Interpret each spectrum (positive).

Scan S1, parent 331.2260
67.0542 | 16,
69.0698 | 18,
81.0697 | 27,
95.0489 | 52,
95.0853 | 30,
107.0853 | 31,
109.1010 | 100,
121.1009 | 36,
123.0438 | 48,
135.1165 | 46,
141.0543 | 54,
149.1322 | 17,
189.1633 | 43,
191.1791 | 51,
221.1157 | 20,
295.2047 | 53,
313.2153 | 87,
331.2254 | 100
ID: Ion formula C21H31O3+; adduct and structure open. Observed at 7.6 min.
Assigned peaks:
67.0542 C5H7+
69.0698 C5H9+
81.0697 C6H9+
95.0489 C6H7O+
95.0853 C7H11+
107.0853 C8H11+
109.1010 C8H13+
123.0438 C7H7O2+
135.1165 C10H15+ loss of C11H16O3
141.0543 C7H9O3+ loss of C14H22
149.1322 C11H17+ loss of C10H14O3
189.1633 C14H21+ loss of C7H10O3
191.1791 C14H23+ loss of C7H8O3
295.2047 C21H27O+ loss of 2 H2O
313.2153 C21H29O2+ loss of H2O
331.2254 precursor

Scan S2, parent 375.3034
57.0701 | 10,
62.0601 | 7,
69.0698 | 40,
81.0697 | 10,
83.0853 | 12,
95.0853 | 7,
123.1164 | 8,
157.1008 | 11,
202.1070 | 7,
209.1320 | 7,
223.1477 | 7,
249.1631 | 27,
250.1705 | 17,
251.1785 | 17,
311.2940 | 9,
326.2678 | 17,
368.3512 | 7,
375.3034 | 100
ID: Ion formula C28H39+; adduct and structure open. Observed at 7.6 min.
Assigned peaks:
57.0701 C4H9+
69.0698 C5H9+
81.0697 C6H9+
83.0853 C6H11+
95.0853 C7H11+
123.1164 C9H15+
157.1008 C12H13+
209.1320 C16H17+ loss of C12H22
223.1477 C17H19+ loss of C11H20
249.1631 C19H21+ loss of C9H18
250.1705 C19H22+•
251.1785 C19H23+ loss of C9H16
375.3034 precursor

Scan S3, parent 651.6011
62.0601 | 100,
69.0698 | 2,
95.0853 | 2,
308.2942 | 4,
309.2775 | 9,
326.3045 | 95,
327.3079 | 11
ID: Ion formula C40H79N2O4+; adduct and structure open. Observed at 7.6 min.
Assigned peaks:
62.0601 C2H8NO+
309.2775 C20H37O2+
326.3045 C20H40NO2+

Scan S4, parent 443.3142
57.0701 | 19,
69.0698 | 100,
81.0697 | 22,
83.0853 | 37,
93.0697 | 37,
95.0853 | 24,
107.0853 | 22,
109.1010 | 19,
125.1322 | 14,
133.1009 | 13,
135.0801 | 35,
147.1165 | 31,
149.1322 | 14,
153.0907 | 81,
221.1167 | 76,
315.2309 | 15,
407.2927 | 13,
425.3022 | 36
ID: Ion C28H43O4+, likely [M+H]+ of C28H42O4; structure open. Observed at 7.6 min.
Assigned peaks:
57.0701 C4H9+
69.0698 C5H9+
81.0697 C6H9+
83.0853 C6H11+
93.0697 C7H9+
95.0853 C7H11+
107.0853 C8H11+
109.1010 C8H13+
125.1322 C9H17+
133.1009 C10H13+
135.0801 C9H11O+
147.1165 C11H15+
149.1322 C11H17+
153.0907 C9H13O2+
221.1167 C13H17O3+
315.2309 C21H31O2+ loss of C7H12O2
407.2927 C28H39O2+ loss of 2 H2O

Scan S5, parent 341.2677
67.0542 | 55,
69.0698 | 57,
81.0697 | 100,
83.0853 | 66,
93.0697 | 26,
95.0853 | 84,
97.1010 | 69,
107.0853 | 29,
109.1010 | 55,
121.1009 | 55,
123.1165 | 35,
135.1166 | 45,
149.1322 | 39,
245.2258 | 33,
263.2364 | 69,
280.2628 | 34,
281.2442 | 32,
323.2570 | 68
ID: Ion C20H37O4+, likely [M+H]+ of C20H36O4; structure open. Observed at 7.6 min.
Assigned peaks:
67.0542 C5H7+
69.0698 C5H9+
81.0697 C6H9+
83.0853 C6H11+
93.0697 C7H9+
95.0853 C7H11+
97.1010 C7H13+
107.0853 C8H11+
109.1010 C8H13+
123.1165 C9H15+
135.1166 C10H15+
149.1322 C11H17+ loss of C9H20O4
245.2258 C18H29+ loss of C2H8O4
263.2364 C18H31O+ loss of C2H6O3
323.2570 C20H35O3+ loss of H2O

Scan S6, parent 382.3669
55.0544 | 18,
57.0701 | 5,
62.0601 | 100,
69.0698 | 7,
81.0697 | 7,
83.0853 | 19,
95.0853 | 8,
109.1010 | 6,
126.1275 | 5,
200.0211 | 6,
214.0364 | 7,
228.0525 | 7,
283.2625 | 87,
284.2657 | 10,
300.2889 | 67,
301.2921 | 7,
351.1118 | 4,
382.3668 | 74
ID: NAE 22:1, C24H47NO2, [M+H]+; N-acylethanolamine by its class-specific fragments. The chain is known only by its carbons and double bonds. Observed at 7.6 min.
Assigned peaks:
55.0544 C4H7+
57.0701 C4H9+
62.0601 C2H8NO+
69.0698 C5H9+
81.0697 C6H9+
83.0853 C6H11+
95.0853 C7H11+
109.1010 C8H13+
126.1275 C8H16N+
283.2625 C18H35O2+ loss of C6H13N
300.2889 C18H38NO2+ loss of C6H10
382.3668 precursor

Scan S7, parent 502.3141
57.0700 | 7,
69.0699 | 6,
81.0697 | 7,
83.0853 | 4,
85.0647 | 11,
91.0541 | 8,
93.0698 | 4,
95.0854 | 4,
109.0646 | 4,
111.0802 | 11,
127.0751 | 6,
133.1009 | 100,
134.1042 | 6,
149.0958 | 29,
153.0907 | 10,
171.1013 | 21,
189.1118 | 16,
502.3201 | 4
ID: Level 3: C29H40O6 | [M+NH4]+ | CCCc1ccc(C2OC(C(O)CO)C3OC(c4ccc(CCC)cc4)OC(CCC)C3O2)cc1 or isomer. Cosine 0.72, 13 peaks. Observed at 7.6 min.
Assigned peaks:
85.0647 C5H9O+
91.0541 C7H7+
109.0646 C7H9O+
133.1009 C10H13+
149.0958 C10H13O+
153.0907 C9H13O2+
171.1013 C9H15O3+
189.1118 C9H17O4+
502.3201 precursor

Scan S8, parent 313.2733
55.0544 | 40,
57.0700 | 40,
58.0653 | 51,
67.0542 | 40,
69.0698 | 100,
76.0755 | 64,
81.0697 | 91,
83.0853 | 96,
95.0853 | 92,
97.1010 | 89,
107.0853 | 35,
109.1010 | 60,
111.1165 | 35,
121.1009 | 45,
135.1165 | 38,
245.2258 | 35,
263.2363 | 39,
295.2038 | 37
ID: Ion formula C19H37O3+; adduct and structure open. Observed at 7.6 min.
Assigned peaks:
55.0544 C4H7+
57.0700 C4H9+
67.0542 C5H7+
69.0698 C5H9+
81.0697 C6H9+
83.0853 C6H11+
95.0853 C7H11+
97.1010 C7H13+
107.0853 C8H11+
109.1010 C8H13+
111.1165 C8H15+
135.1165 C10H15+ loss of C9H22O3
245.2258 C18H29+ loss of CH8O3
263.2363 C18H31O+ loss of CH6O2
Structure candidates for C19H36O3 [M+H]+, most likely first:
11% CCCCCCCCC1OC1CCCCCCCC(=O)OC
89% other

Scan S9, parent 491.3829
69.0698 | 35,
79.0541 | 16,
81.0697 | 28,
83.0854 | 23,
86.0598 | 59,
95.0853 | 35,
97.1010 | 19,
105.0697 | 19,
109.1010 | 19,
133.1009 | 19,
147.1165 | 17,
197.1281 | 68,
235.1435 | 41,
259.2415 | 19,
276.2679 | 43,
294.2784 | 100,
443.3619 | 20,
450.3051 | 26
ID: Ion formula C29H51N2O4+; adduct and structure open. Observed at 7.7 min.
Assigned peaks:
69.0698 C5H9+
79.0541 C6H7+
81.0697 C6H9+
83.0854 C6H11+
86.0598 C4H8NO+
95.0853 C7H11+
97.1010 C7H13+
105.0697 C8H9+
109.1010 C8H13+
133.1009 C10H13+
147.1165 C11H15+
197.1281 C10H17N2O2+
235.1435 C13H19N2O2+
259.2415 C19H31+
276.2679 C19H34N+
294.2784 C19H36NO+ loss of C10H15NO3
443.3619 C28H47N2O2+ loss of CH4O2

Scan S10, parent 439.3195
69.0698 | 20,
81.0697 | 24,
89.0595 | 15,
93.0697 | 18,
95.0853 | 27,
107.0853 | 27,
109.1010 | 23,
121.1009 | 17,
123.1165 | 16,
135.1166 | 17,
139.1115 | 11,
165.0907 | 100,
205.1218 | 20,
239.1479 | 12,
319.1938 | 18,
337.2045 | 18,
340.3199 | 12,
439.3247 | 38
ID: Ion formula C29H43O3+; adduct and structure open. Observed at 7.6 min.
Assigned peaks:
69.0698 C5H9+
81.0697 C6H9+
93.0697 C7H9+
95.0853 C7H11+
107.0853 C8H11+
109.1010 C8H13+
123.1165 C9H15+
135.1166 C10H15+
139.1115 C9H15O+
165.0907 C10H13O2+
205.1218 C13H17O2+
439.3247 precursor
Structure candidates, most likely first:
15% CC(=CCCC(C)=CCCC1(C)CCc2c(C)c(O)c(C)c(C)c2O1)CCC=C(CO)CO as [M+H-H2O]+
4% CC(=CCCC(C)=CCCC1(C)CCc2c(C)c(O)c(C)c(C)c2O1)CCC=C1COC1 as [M+H]+
4% CC(=CCCC(C)=CCCC(C)(O)CCc1c(C)c(O)c(C)c(C)c1O)CCC=C1COC1 as [M+H-H2O]+
77% other

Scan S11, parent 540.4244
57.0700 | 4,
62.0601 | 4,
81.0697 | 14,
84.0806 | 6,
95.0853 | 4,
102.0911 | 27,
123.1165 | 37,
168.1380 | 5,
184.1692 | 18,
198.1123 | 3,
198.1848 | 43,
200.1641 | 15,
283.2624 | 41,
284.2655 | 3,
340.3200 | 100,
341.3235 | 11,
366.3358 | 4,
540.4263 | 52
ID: Ion C31H58NO6+, likely [M+H]+ of C31H57NO6; structure open. Likely class: Fatty Acyls. Observed at 7.6 min.
Assigned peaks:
62.0601 C2H8NO+
81.0697 C6H9+
84.0806 C5H10N+
102.0911 C5H12NO+
123.1165 C9H15+
168.1380 C10H18NO+
184.1692 C11H22NO+
198.1848 C12H24NO+
200.1641 C11H22NO2+
283.2624 C18H35O2+
340.3200 C21H42NO2+
366.3358 C23H44NO2+ loss of C8H14O4
540.4263 precursor
Structure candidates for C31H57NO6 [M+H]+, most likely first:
23% CCCCCCCCCCCCCCCC(=O)OCCN1C(C)(C)CC(OC(=O)CCC(=O)O)CC1(C)C (in silico)
77% other

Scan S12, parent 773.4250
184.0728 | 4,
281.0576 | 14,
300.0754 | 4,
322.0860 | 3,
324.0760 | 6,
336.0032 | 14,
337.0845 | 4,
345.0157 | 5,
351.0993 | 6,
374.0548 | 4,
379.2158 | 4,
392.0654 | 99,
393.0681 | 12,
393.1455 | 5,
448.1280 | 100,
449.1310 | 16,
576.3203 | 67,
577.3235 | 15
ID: Unknown. Observed at 7.7 min.

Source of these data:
Sample origin: Alternaria
Mass spectrometer: Q Exactive
Study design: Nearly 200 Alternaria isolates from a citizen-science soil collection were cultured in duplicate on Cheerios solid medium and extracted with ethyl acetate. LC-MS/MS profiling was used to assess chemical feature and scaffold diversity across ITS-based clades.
Material: fungal culture extract
Time: 3 weeks
Extract: ethyl acetate
Method: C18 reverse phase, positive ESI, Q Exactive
Data set: Chemical and Genetic Fungal Diversity
Repository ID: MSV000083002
